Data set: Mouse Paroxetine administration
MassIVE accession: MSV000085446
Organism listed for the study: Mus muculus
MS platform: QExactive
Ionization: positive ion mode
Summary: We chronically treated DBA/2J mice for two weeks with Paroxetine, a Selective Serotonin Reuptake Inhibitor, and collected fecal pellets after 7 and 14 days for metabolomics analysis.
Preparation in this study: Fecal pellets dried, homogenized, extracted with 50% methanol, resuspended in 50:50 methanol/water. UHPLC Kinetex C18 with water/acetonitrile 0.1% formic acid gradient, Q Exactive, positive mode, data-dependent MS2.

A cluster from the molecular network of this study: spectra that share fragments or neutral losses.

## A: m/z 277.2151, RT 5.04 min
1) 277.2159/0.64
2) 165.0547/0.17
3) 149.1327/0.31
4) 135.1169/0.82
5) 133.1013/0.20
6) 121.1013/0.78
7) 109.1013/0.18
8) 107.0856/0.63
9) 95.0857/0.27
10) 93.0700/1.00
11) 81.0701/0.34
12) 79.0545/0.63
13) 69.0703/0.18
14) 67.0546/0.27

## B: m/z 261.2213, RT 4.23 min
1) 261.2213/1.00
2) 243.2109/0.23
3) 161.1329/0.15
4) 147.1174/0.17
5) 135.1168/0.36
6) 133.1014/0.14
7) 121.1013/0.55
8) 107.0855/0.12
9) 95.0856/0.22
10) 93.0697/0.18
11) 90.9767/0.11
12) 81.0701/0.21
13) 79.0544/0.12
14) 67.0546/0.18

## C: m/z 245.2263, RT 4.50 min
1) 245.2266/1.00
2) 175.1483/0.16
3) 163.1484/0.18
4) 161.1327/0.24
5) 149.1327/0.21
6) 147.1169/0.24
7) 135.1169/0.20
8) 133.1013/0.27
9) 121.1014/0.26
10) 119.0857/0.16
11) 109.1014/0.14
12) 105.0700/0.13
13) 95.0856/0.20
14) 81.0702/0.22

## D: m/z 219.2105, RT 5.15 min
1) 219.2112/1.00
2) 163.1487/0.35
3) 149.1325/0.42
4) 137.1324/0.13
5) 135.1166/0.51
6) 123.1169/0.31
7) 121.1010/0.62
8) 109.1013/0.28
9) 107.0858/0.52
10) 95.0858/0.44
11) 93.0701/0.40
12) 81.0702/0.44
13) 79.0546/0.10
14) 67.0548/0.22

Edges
B to A: +15.9938, +O
C to A: +31.9887, +O2
D to A: +58.0046, +C2H2O2

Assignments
A: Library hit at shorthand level: FA 18:3;O | C18H30O3 | [M+H-H2O]+. Belongs to fatty acid.
B: The ion is C18H29O+. Likely class: Fatty Acyls.
C: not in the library; C18H29+, related to A by -O2.
D: The ion is C16H27+.
